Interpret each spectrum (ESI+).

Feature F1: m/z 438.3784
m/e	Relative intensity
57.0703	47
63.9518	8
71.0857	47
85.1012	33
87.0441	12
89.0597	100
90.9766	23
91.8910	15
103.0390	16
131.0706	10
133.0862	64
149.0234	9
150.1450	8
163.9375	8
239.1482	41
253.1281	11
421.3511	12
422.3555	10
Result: Ion C23H52NO6+, likely [M+NH4]+ of C23H48O6; structure open. Elutes at 5.9 min.
Possible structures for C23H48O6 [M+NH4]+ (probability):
2-[2-[2-[2-(2-tridecoxyethoxy)ethoxy]ethoxy]ethoxy]ethanol, CCCCCCCCCCCCCOCCOCCOCCOCCOCCO (0.49)
other (0.51)
Peaks:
421.3511: C23H49O6+
239.1482: C10H23O6+
131.0706: C6H11O3+
103.0390: C4H7O3+
87.0441: C4H7O2+
85.1012: C6H13+
71.0857: C5H11+
57.0703: C4H9+

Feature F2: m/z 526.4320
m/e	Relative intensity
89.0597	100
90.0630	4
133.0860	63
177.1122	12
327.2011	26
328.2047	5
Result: Ion C27H60NO8+, likely [M+NH4]+ of C27H56O8; structure open. Elutes at 6.2 min.
Possible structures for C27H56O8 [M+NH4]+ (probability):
CCCCCCCCCCCCCOCCOCCOCCOCCOCCOCCOCCO (0.19)
CCCCCCCCCCCC(C)OCCOCCOCCOCCOCCOCCOCCO (in silico) (0.10)
other (0.71)
Peaks:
327.2011: C14H31O8+

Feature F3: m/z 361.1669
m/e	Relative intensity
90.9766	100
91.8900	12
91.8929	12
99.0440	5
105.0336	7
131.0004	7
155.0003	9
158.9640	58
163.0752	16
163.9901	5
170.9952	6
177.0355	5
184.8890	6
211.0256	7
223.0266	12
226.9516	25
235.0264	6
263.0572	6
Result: No confident match or formula. Elutes at 6.6 min.

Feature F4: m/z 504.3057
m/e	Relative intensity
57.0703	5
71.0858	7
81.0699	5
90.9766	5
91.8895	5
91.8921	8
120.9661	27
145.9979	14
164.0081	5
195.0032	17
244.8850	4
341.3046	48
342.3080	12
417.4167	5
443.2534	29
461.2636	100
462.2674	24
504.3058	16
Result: Tentative: LPE 18:0 (C23H48NO7P, [M+Na]+). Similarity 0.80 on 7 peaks. Elutes at 5.8 min.
Peaks:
504.3058: C23H48NNaO7P+ precursor
461.2636: C21H43NaO7P+
443.2534: C21H41NaO6P+
341.3046: C21H41O3+
195.0032: C3H9NaO6P+
164.0081: C2H8NNaO4P+
145.9979: C2H6NNaO3P+

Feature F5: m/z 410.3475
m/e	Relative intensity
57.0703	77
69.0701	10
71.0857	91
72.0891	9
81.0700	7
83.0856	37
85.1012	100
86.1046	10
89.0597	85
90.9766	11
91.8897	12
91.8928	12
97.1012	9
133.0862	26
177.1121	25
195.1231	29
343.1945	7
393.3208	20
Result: Ion C21H48NO6+, likely [M+NH4]+ of C21H44O6; structure open. Class: Organooxygen compounds. Elutes at 5.5 min.
Possible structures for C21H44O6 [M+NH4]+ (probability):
CCCCCCCCCCOCC(C)OCCOCCOCCOCCO (in silico) (0.09)
CCCCCCCCCCOCCCOCCOCCOCCOCCO (in silico) (0.05)
other (0.86)
Peaks:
393.3208: C21H45O6+
195.1231: C8H19O5+
97.1012: C7H13+
85.1012: C6H13+
83.0856: C6H11+
81.0700: C6H9+
71.0857: C5H11+
69.0701: C5H9+
57.0703: C4H9+

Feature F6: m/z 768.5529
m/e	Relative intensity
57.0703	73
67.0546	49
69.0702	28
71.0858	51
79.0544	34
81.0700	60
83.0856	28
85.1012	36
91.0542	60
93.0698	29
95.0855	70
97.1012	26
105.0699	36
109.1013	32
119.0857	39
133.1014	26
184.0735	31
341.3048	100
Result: Ion formula C43H79NO8P+; adduct and structure open. Class: Glycerophospholipids. Elutes at 6.6 min.
Peaks:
341.3048: C21H41O3+
184.0735: C5H15NO4P+
133.1014: C10H13+
119.0857: C9H11+
109.1013: C8H13+
105.0699: C8H9+
97.1012: C7H13+
95.0855: C7H11+
93.0698: C7H9+
91.0542: C7H7+
85.1012: C6H13+
83.0856: C6H11+
81.0700: C6H9+
79.0544: C6H7+
71.0858: C5H11+
69.0702: C5H9+
67.0546: C5H7+
57.0703: C4H9+

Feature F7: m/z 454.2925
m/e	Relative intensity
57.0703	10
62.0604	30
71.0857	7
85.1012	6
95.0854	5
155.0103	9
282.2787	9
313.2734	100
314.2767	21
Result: LPE 16:0, C21H44NO7P, [M+H]+; lysophosphatidylethanolamine by its class-specific fragments. The spectrum gives chain length, not branching or attachment site. Elutes at 5.3 min.
Peaks:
313.2734: C19H37O3+
282.2787: C18H36NO+
155.0103: C3H8O5P+
95.0854: C7H11+
85.1012: C6H13+
71.0857: C5H11+
62.0604: C2H8NO+
57.0703: C4H9+

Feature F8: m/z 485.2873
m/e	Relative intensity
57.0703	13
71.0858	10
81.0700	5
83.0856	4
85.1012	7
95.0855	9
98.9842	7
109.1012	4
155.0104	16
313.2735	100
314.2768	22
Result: Level 3: C22H45O9P | [M+H]+ | LPG 16:0 or isomer. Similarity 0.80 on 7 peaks. Elutes at 5.6 min.
Peaks:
313.2735: C19H37O3+
155.0104: C3H8O5P+
109.1012: C8H13+

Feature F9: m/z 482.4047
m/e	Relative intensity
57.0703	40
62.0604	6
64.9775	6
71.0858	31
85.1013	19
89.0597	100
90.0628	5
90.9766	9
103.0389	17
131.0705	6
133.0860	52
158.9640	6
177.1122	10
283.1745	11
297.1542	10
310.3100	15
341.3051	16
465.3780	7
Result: Ion C25H56NO7+, likely [M+NH4]+ of C25H52O7; structure open. Elutes at 5.9 min.
Possible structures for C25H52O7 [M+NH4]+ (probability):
CCCCCCCCCCCCCOCCOCCOCCOCCOCCOCCO (0.48)
other (0.52)
Peaks:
465.3780: C25H53O7+
283.1745: C12H27O7+
131.0705: C6H11O3+
103.0389: C4H7O3+
85.1013: C6H13+
71.0858: C5H11+
57.0703: C4H9+

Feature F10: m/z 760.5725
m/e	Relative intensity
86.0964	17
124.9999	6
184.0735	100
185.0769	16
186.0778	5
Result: Unknown. Elutes at 6.8 min.

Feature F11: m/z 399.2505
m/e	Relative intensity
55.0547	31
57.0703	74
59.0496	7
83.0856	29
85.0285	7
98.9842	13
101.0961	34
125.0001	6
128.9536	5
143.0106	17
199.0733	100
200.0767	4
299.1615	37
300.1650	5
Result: Tri(butoxyethyl)phosphate, CCCCOCCOP(=O)(OCCOCCCC)OCCOCCCC; C18H39O7P, [M+H]+. No standard was run. Class: Organic phosphoric acids and derivatives. Elutes at 5.6 min.
Possible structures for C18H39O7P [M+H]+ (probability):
Tri(butoxyethyl)phosphate, CCCCOCCOP(=O)(OCCOCCCC)OCCOCCCC (0.97)
other (0.03)
Peaks:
299.1615: C12H28O6P+ (piece *OP(=O)(OCCOCCCC)OCCOCCCC)
199.0733: C6H16O5P+
143.0106: C2H8O5P+
125.0001: C2H6O4P+
101.0961: C6H13O+ (piece *CCOCCCC)
98.9842: H4O4P+
85.0285: C4H5O2+
83.0856: C6H11+
59.0496: C3H7O+
57.0703: C4H9+ (piece *CCCC)
55.0547: C4H7+

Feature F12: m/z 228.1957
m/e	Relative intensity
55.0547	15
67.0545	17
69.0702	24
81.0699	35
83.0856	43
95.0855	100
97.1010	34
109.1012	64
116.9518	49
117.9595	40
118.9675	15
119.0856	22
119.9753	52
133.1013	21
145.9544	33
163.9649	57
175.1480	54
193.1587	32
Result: Ion formula C13H26NO2+; adduct and structure open. Elutes at 6.9 min.
Peaks:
193.1587: C13H21O+
175.1480: C13H19+
133.1013: C10H13+
119.0856: C9H11+
109.1012: C8H13+
97.1010: C7H13+
95.0855: C7H11+
83.0856: C6H11+
81.0699: C6H9+
69.0702: C5H9+
67.0545: C5H7+
55.0547: C4H7+

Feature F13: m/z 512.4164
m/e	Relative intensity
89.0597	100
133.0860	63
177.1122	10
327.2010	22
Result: Ion C26H58NO8+, likely [M+NH4]+ of C26H54O8; structure open. Elutes at 5.9 min.
Possible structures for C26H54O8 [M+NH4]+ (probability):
Dodecylheptaglycol, CCCCCCCCCCCCOCCOCCOCCOCCOCCOCCOCCO (0.30)
CCCCCCCCCCC(C)OCCOCCOCCOCCOCCOCCOCCO (in silico) (0.05)
other (0.65)
Peaks:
327.2010: C14H31O8+
177.1122: C8H17O4+
133.0860: C6H13O3+
89.0597: C4H9O2+

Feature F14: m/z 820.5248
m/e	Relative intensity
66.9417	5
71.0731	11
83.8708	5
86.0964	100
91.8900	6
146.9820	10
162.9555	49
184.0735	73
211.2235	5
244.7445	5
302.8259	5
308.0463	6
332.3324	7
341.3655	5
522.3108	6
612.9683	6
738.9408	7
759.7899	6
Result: No annotation. Elutes at 6.5 min.

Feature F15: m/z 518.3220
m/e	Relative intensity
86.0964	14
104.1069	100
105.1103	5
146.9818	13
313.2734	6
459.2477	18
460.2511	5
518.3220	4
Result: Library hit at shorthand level: LPC 16:0 | C24H50NO7P | [M+Na]+. Elutes at 5.3 min.
Peaks:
518.3220: C24H50NNaO7P+ precursor
459.2477: C21H41NaO7P+
313.2734: C19H37O3+
146.9818: C2H5NaO4P+
104.1069: C5H14NO+
86.0964: C5H12N+

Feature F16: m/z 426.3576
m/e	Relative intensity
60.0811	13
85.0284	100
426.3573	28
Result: Ion formula C25H48NO4+; adduct and structure open. Elutes at 5.5 min.
Peaks:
426.3573: C25H48NO4+ precursor
85.0284: C4H5O2+
60.0811: C3H10N+

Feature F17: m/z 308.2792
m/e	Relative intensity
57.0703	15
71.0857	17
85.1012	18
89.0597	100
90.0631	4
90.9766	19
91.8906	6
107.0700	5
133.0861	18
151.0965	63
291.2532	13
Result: Ion C16H38NO4+, likely [M+NH4]+ of C16H34O4; structure open. Elutes at 5.4 min.
Possible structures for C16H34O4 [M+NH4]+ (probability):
2-[2-(2-decoxyethoxy)ethoxy]ethanol, CCCCCCCCCCOCCOCCOCCO (0.49)
2-[2-[2-(8-methylnonoxy)ethoxy]ethoxy]ethanol, CC(C)CCCCCCCOCCOCCOCCO (0.14)
2-[2-[2-(3-methylnonoxy)ethoxy]ethoxy]ethanol, CCCCCCC(C)CCOCCOCCOCCO (0.06)
2-[2-[2-(7-methylnonoxy)ethoxy]ethoxy]ethanol, CCC(C)CCCCCCOCCOCCOCCO (0.04)
other (0.27)
Peaks:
291.2532: C16H35O4+
151.0965: C6H15O4+
107.0700: C4H11O3+
85.1012: C6H13+
71.0857: C5H11+
57.0703: C4H9+

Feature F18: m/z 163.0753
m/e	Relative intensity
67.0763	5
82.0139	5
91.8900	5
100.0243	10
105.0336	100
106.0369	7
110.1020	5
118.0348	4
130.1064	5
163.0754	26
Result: Ion formula C10H11O2+; adduct and structure open. Possibly formed in the source. Elutes at 5.6 min.
Peaks:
163.0754: C10H11O2+ precursor
105.0336: C7H5O+

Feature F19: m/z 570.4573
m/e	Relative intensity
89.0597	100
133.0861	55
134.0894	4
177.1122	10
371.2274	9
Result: Ion C29H64NO9+, likely [M+NH4]+ of C29H60O9; structure open. Class: Organooxygen compounds. Elutes at 6.2 min.
Possible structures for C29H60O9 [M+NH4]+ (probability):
CCCCCCCCCCCC(C)OCCOCCOCCOCCOCCOCCOCCOCCO (0.26)
CCCCCCCCCCCCCOCCOCCOCCOCCOCCOCCOCCOCCO (0.14)
CCCCCCCCCCC(CC)OCCOCCOCCOCCOCCOCCOCCOCCO (in silico) (0.04)
CCCCCCC(CCCCCC)OCCOCCOCCOCCOCCOCCOCCOCCO (in silico) (0.03)
other (0.53)
Peaks:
371.2274: C16H35O9+
177.1122: C8H17O4+
133.0861: C6H13O3+
89.0597: C4H9O2+

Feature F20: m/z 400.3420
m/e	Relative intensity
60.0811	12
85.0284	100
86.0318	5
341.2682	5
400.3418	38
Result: Ion formula C23H46NO4+; adduct and structure open. Class: Fatty Acyls. Elutes at 5.4 min.
Peaks:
400.3418: C23H46NO4+ precursor
341.2682: C20H37O4+
85.0284: C4H5O2+
60.0811: C3H10N+

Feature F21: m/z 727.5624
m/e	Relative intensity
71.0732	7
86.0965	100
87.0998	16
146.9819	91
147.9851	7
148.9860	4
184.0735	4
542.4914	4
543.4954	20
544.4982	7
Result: No annotation. Elutes at 6.8 min.

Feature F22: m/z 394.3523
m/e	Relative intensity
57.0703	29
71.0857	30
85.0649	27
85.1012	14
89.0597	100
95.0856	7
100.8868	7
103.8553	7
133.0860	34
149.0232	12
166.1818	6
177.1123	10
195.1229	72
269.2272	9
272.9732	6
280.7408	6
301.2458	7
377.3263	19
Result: Ion C21H48NO5+, likely [M+NH4]+ of C21H44O5; structure open. Class: Organooxygen compounds. Elutes at 6.2 min.
Possible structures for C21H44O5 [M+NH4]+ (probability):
2-[2-[2-(2-tridecoxyethoxy)ethoxy]ethoxy]ethanol, CCCCCCCCCCCCCOCCOCCOCCOCCO (0.30)
2-[2-[2-[2-(11-methyldodecoxy)ethoxy]ethoxy]ethoxy]ethanol, CC(C)CCCCCCCCCCOCCOCCOCCOCCO (0.05)
other (0.65)
Peaks:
377.3263: C21H45O5+
195.1229: C8H19O5+
95.0856: C7H11+
85.1012: C6H13+
85.0649: C5H9O+
71.0857: C5H11+
57.0703: C4H9+

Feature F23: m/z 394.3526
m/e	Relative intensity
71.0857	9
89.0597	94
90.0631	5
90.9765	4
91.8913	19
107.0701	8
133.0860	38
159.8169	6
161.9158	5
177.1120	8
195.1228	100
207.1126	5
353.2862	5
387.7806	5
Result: Ion C21H48NO5+, likely [M+NH4]+ of C21H44O5; structure open. Elutes at 6.7 min.
Possible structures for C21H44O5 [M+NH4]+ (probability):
2-[2-[2-(2-tridecoxyethoxy)ethoxy]ethoxy]ethanol, CCCCCCCCCCCCCOCCOCCOCCOCCO (0.13)
2-[2-[2-(2-tridecan-7-yloxyethoxy)ethoxy]ethoxy]ethanol, CCCCCCC(CCCCCC)OCCOCCOCCOCCO (0.06)
CCCCCCCCCCCC(C)OCCOCCOCCOCCO (in silico) (0.04)
other (0.77)
Peaks:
195.1228: C8H19O5+
107.0701: C4H11O3+
71.0857: C5H11+

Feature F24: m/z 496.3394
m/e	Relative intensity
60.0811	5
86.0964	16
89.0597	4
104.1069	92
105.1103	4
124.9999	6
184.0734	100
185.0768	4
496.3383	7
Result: LPC 16:0, C24H50NO7P, [M+H]+; lysophosphatidylcholine by its class-specific fragments. The spectrum gives chain length, not branching or attachment site. Elutes at 5.4 min.
Peaks:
496.3383: C24H51NO7P+ precursor
184.0734: C5H15NO4P+
124.9999: C2H6O4P+
104.1069: C5H14NO+
86.0964: C5H12N+
60.0811: C3H10N+

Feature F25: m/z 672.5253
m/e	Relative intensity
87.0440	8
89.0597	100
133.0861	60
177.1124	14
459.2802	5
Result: Ion C34H74NO11+, likely [M+NH4]+ of C34H70O11; structure open. Elutes at 6.5 min.
Possible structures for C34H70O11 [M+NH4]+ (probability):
CCCCCCCCCCCCCCOCCOCCOCCOCCOCCOCCOCCOCCOCCOCCO (0.28)
CCCCCCCCCCCCC(C)OCCOCCOCCOCCOCCOCCOCCOCCOCCOCCO (in silico) (0.05)
other (0.67)
Peaks:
459.2802: C20H43O11+
177.1124: C8H17O4+
133.0861: C6H13O3+
89.0597: C4H9O2+
87.0440: C4H7O2+

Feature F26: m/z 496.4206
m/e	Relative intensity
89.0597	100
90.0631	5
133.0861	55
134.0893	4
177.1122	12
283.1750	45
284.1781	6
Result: Ion C26H58NO7+, likely [M+NH4]+ of C26H54O7; structure open. Elutes at 6.5 min.
Possible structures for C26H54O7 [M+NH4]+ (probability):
3,6,9,12,15,18-Hexaoxadotriacontan-1-ol, CCCCCCCCCCCCCCOCCOCCOCCOCCOCCOCCO (0.30)
CCCCCCCCCCCCC(C)OCCOCCOCCOCCOCCOCCO (in silico) (0.07)
other (0.63)
Peaks:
283.1750: C12H27O7+

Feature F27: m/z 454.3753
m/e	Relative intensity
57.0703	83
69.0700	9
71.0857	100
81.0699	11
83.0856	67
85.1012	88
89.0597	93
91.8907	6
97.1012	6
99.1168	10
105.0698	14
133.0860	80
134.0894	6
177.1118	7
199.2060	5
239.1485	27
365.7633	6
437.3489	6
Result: Ion C23H52NO7+, likely [M+NH4]+ of C23H48O7; structure open. Elutes at 5.5 min.
Possible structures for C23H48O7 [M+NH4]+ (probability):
CCCCCCCCCCOCC(C)OCCOCCOCCOCCOCCO (in silico) (0.17)
other (0.83)
Peaks:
437.3489: C23H49O7+
239.1485: C10H23O6+
199.2060: C13H27O+
177.1118: C8H17O4+
133.0860: C6H13O3+
105.0698: C8H9+
99.1168: C7H15+
97.1012: C7H13+
89.0597: C4H9O2+
85.1012: C6H13+
83.0856: C6H11+
81.0699: C6H9+
71.0857: C5H11+
69.0700: C5H9+
57.0703: C4H9+

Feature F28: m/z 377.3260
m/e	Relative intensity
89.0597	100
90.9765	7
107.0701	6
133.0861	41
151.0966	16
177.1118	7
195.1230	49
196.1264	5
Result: Ion C21H45O5+, likely [M+H]+ of C21H44O5; structure open. Class: Organooxygen compounds. Elutes at 6.3 min.
Possible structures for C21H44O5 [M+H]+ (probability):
2-[2-[2-(2-tridecoxyethoxy)ethoxy]ethoxy]ethanol, CCCCCCCCCCCCCOCCOCCOCCOCCO (0.46)
2-[2-[2-[2-(11-methyldodecoxy)ethoxy]ethoxy]ethoxy]ethanol, CC(C)CCCCCCCCCCOCCOCCOCCOCCO (0.03)
other (0.51)
Peaks:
195.1230: C8H19O5+
151.0966: C6H15O4+
107.0701: C4H11O3+

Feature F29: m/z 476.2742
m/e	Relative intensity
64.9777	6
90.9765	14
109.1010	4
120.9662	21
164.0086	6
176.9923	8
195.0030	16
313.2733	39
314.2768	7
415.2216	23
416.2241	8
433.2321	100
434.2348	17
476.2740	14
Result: Level 3: C21H44NO7P | [M+Na]+ | LPE 16:0 or isomer. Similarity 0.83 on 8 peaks. Elutes at 5.3 min.
Peaks:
476.2740: C21H44NNaO7P+ precursor
433.2321: C19H39NaO7P+
415.2216: C19H37NaO6P+
313.2733: C19H37O3+
195.0030: C3H9NaO6P+
176.9923: C3H7NaO5P+
164.0086: C2H8NNaO4P+

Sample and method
Source: Mus sp.
Instrument: Q Exactive
Preparation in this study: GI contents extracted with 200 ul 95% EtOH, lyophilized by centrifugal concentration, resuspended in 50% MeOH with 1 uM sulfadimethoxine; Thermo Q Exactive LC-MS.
Material: small intestine lumen contents
Title: Mice GI lumen contents
